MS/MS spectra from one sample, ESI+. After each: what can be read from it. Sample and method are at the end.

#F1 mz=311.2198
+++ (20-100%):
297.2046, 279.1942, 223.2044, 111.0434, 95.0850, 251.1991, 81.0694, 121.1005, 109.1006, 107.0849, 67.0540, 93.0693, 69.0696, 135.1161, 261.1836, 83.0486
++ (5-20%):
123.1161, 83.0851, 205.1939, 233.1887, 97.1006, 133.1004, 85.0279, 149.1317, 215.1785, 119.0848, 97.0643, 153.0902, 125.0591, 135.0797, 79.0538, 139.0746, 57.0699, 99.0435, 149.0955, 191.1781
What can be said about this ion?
Composition C18H31O4+; not identified further. Confidence 1.00. RT = 622 s.
Peak assignments: 57.0699: C4H9+ | 67.0540: C5H7+ | 69.0696: C5H9+ | 79.0538: C6H7+ | 81.0694: C6H9+ | 83.0486: C5H7O+ | 83.0851: C6H11+ | 85.0279: C4H5O2+ | 93.0693: C7H9+ | 95.0850: C7H11+ | 97.0643: C6H9O+ | 97.1006: C7H13+ | 99.0435: C5H7O2+ | 107.0849: C8H11+ | 109.1006: C8H13+ | 111.0434: C6H7O2+ | 119.0848: C9H11+ | 123.1161: C9H15+ | 125.0591: C7H9O2+ | 133.1004: C10H13+ | 135.0797: C9H11O+ | 135.1161: C10H15+ | 139.0746: C8H11O2+ | 149.0955: C10H13O+ | 149.1317: C11H17+ | 153.0902: C9H13O2+ | 191.1781: C14H23+ | 205.1939: C15H25+ | 215.1785: C16H23+ (C2H8O4 lost) | 223.2044: C15H27O+ (C3H4O3 lost) | 233.1887: C16H25O+ (C2H6O3 lost) | 251.1991: C16H27O2+ (C2H4O2 lost) | 261.1836: C17H25O2+ (CH6O2 lost) | 279.1942: C17H27O3+ (CH4O lost) | 297.2046: C17H29O4+ (CH2 lost)

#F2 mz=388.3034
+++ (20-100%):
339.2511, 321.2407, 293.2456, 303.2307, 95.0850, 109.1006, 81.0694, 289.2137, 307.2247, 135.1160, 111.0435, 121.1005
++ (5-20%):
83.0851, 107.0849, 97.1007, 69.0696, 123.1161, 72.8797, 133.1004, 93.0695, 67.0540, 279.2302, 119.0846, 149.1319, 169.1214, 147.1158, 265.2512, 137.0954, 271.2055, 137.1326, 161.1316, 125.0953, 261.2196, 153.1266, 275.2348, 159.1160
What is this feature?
Likely formula C21H38O5 ([M+NH4]+, ion C21H42NO5+). Confidence 0.95. RT = 622 s.
Peak assignments: 67.0540: C5H7+ | 69.0696: C5H9+ | 81.0694: C6H9+ | 83.0851: C6H11+ | 93.0695: C7H9+ | 95.0850: C7H11+ | 97.1007: C7H13+ | 107.0849: C8H11+ | 109.1006: C8H13+ | 111.0435: C6H7O2+ | 119.0846: C9H11+ | 123.1161: C9H15+ | 125.0953: C8H13O+ | 133.1004: C10H13+ | 135.1160: C10H15+ | 137.0954: C9H13O+ | 137.1326: C10H17+ | 147.1158: C11H15+ | 149.1319: C11H17+ | 153.1266: C10H17O+ | 159.1160: C12H15+ | 161.1316: C12H17+ | 169.1214: C10H17O2+ | 261.2196: C18H29O+ | 265.2512: C18H33O+ | 275.2348: C19H31O+ | 279.2302: C18H31O2+ | 289.2137: C19H29O2+ (C2H13NO3 lost) | 293.2456: C19H33O2+ (C2H9NO3 lost) | 303.2307: C20H31O2+ (CH11NO3 lost) | 307.2247: C19H31O3+ (C2H11NO2 lost) | 321.2407: C20H33O3+ (CH9NO2 lost) | 339.2511: C20H35O4+ (CH7NO lost)

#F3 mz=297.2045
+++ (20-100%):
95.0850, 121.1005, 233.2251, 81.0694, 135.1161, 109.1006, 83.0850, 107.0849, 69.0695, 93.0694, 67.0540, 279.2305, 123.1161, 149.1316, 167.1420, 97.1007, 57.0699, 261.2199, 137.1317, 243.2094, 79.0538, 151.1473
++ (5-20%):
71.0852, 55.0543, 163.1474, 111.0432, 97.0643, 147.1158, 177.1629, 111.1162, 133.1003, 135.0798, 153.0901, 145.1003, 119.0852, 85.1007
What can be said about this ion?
Composition C17H29O4+; not identified further. Confidence 0.96. RT = 623 s.
Peak assignments: 55.0543: C4H7+ | 57.0699: C4H9+ | 67.0540: C5H7+ | 69.0695: C5H9+ | 71.0852: C5H11+ | 79.0538: C6H7+ | 81.0694: C6H9+ | 83.0850: C6H11+ | 85.1007: C6H13+ | 93.0694: C7H9+ | 95.0850: C7H11+ | 97.0643: C6H9O+ | 97.1007: C7H13+ | 107.0849: C8H11+ | 109.1006: C8H13+ | 111.0432: C6H7O2+ | 111.1162: C8H15+ | 119.0852: C9H11+ | 123.1161: C9H15+ | 133.1003: C10H13+ | 135.0798: C9H11O+ | 135.1161: C10H15+ | 137.1317: C10H17+ | 145.1003: C11H13+ | 147.1158: C11H15+ | 149.1316: C11H17+ | 151.1473: C11H19+ | 153.0901: C9H13O2+ | 163.1474: C12H19+ | 167.1420: C11H19O+ | 177.1629: C13H21+

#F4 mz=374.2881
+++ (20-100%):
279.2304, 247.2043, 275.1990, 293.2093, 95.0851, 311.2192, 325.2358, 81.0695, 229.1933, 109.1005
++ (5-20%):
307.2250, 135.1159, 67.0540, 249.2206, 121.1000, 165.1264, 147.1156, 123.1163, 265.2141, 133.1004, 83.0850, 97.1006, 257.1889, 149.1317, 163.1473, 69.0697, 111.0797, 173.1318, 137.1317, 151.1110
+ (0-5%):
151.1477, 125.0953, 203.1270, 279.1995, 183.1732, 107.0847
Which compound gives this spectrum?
Likely formula C20H36O5 ([M+NH4]+, ion C20H40NO5+). Confidence 0.99. RT = 624 s.
Peak assignments: 67.0540: C5H7+ | 69.0697: C5H9+ | 81.0695: C6H9+ | 83.0850: C6H11+ | 95.0851: C7H11+ | 97.1006: C7H13+ | 109.1005: C8H13+ | 111.0797: C7H11O+ | 123.1163: C9H15+ | 133.1004: C10H13+ | 135.1159: C10H15+ | 137.1317: C10H17+ | 147.1156: C11H15+ | 149.1317: C11H17+ | 151.1110: C10H15O+ | 163.1473: C12H19+ | 165.1264: C11H17O+ | 173.1318: C13H17+ | 229.1933: C17H25+ | 247.2043: C17H27O+ | 249.2206: C17H29O+ | 257.1889: C18H25O+ | 265.2141: C17H29O2+ | 275.1990: C18H27O2+ (C2H13NO3 lost) | 279.2304: C18H31O2+ (C2H9NO3 lost) | 293.2093: C18H29O3+ (C2H11NO2 lost) | 307.2250: C19H31O3+ (CH9NO2 lost) | 311.2192: C18H31O4+ (C2H9NO lost) | 325.2358: C19H33O4+ (CH7NO lost)

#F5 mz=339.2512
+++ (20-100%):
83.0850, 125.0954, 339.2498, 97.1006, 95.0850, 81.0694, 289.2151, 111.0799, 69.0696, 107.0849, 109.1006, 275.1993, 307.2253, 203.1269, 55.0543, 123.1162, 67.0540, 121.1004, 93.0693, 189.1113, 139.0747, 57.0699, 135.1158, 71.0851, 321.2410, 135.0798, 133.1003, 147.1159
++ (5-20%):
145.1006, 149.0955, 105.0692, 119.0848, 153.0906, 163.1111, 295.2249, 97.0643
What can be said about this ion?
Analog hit: FA 18:2;O | [M+H]+ | delta +42.0106 | +C2H2O. Likely C20H34O4, observed as [M+H]+. The formula is firmer than the structure. Co-elutes with F2, which gives this ion as a fragment: possibly formed in the source. RT = 624 s.
Peak assignments: 55.0543: C4H7+ | 57.0699: C4H9+ | 67.0540: C5H7+ | 69.0696: C5H9+ | 71.0851: C5H11+ | 81.0694: C6H9+ | 83.0850: C6H11+ | 93.0693: C7H9+ | 95.0850: C7H11+ | 97.0643: C6H9O+ | 97.1006: C7H13+ | 105.0692: C8H9+ | 107.0849: C8H11+ | 109.1006: C8H13+ | 111.0799: C7H11O+ | 119.0848: C9H11+ | 123.1162: C9H15+ | 125.0954: C8H13O+ | 133.1003: C10H13+ | 135.0798: C9H11O+ | 135.1158: C10H15+ | 139.0747: C8H11O2+ | 145.1006: C11H13+ | 147.1159: C11H15+ | 149.0955: C10H13O+ | 153.0906: C9H13O2+ | 163.1111: C11H15O+ | 189.1113: C9H17O4+ | 321.2410: C20H33O3+ (H2O lost) | 339.2498: C20H35O4+ precursor

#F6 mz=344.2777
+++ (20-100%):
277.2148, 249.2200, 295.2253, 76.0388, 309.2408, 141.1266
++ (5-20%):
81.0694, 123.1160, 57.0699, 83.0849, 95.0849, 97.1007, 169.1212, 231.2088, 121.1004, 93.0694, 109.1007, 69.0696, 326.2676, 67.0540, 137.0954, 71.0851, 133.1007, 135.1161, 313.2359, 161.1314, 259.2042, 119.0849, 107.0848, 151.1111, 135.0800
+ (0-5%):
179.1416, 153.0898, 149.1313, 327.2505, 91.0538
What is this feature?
Composition C19H38NO4+; not identified further. Confidence 1.00. RT = 624 s.
Peak assignments: 57.0699: C4H9+ | 67.0540: C5H7+ | 69.0696: C5H9+ | 71.0851: C5H11+ | 81.0694: C6H9+ | 83.0849: C6H11+ | 93.0694: C7H9+ | 95.0849: C7H11+ | 97.1007: C7H13+ | 107.0848: C8H11+ | 109.1007: C8H13+ | 119.0849: C9H11+ | 123.1160: C9H15+ | 133.1007: C10H13+ | 135.0800: C9H11O+ | 135.1161: C10H15+ | 137.0954: C9H13O+ | 141.1266: C9H17O+ | 149.1313: C11H17+ | 151.1111: C10H15O+ | 153.0898: C9H13O2+ | 161.1314: C12H17+ | 169.1212: C10H17O2+ | 179.1416: C12H19O+ | 231.2088: C17H27+ | 249.2200: C17H29O+ (C2H9NO3 lost) | 259.2042: C18H27O+ (CH11NO3 lost) | 277.2148: C18H29O2+ (CH9NO2 lost) | 295.2253: C18H31O3+ (CH7NO lost) | 309.2408: C19H33O3+ (H2O + NH3 lost) | 313.2359: C18H33O4+ (CH5N lost) | 326.2676: C19H36NO3+ (H2O lost) | 327.2505: C19H35O4+ (NH3 lost)

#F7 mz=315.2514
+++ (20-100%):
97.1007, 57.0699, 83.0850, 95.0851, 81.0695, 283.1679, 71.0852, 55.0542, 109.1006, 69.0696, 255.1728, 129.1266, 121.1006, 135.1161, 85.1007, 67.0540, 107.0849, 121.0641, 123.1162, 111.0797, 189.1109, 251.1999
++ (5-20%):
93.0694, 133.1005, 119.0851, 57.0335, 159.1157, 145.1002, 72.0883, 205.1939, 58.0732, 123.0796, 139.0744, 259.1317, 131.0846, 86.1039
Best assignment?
Composition C18H35O4+; not identified further. Confidence 1.00. RT = 624 s.
Peak assignments: 55.0542: C4H7+ | 57.0335: C3H5O+ | 57.0699: C4H9+ | 67.0540: C5H7+ | 69.0696: C5H9+ | 71.0852: C5H11+ | 81.0695: C6H9+ | 83.0850: C6H11+ | 85.1007: C6H13+ | 93.0694: C7H9+ | 95.0851: C7H11+ | 97.1007: C7H13+ | 107.0849: C8H11+ | 109.1006: C8H13+ | 111.0797: C7H11O+ | 119.0851: C9H11+ | 121.0641: C8H9O+ | 123.0796: C8H11O+ | 123.1162: C9H15+ | 129.1266: C8H17O+ | 131.0846: C10H11+ | 133.1005: C10H13+ | 135.1161: C10H15+ | 139.0744: C8H11O2+ | 145.1002: C11H13+ | 159.1157: C12H15+ | 189.1109: C9H17O4+ | 205.1939: C15H25+ | 251.1999: C16H27O2+ (C2H8O2 lost)

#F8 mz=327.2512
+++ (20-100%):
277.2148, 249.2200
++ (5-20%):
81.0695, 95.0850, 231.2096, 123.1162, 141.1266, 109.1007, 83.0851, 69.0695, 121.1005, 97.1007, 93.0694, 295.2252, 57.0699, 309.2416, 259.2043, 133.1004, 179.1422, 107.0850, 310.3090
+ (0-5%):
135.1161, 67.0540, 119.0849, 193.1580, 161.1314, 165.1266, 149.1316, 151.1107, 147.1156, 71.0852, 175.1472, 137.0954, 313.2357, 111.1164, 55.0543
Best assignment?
Composition C19H35O4+; not identified further. Confidence 1.00. RT = 625 s.
Peak assignments: 57.0699: C4H9+ | 67.0540: C5H7+ | 69.0695: C5H9+ | 81.0695: C6H9+ | 83.0851: C6H11+ | 93.0694: C7H9+ | 95.0850: C7H11+ | 97.1007: C7H13+ | 107.0850: C8H11+ | 109.1007: C8H13+ | 119.0849: C9H11+ | 123.1162: C9H15+ | 133.1004: C10H13+ | 135.1161: C10H15+ | 141.1266: C9H17O+ | 161.1314: C12H17+ | 179.1422: C12H19O+ | 193.1580: C13H21O+ | 231.2096: C17H27+ (C2H8O4 lost) | 249.2200: C17H29O+ (C2H6O3 lost) | 259.2043: C18H27O+ (CH8O3 lost) | 277.2148: C18H29O2+ (CH6O2 lost) | 295.2252: C18H31O3+ (CH4O lost) | 309.2416: C19H33O3+ (H2O lost)

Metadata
Source given for the study: environmental samples
Preparation in this study: PPL solid-phase extraction of DOM; reversed-phase LC-MS/MS, mostly positive mode, on Orbitrap instruments (Q Exactive, Q Exactive HF, LTQ Orbitrap Elite, ID-X).
Extract: PPL solid-phase extraction
Material: algae extract 45% in marine DOM
Method: laboratory 30
Project: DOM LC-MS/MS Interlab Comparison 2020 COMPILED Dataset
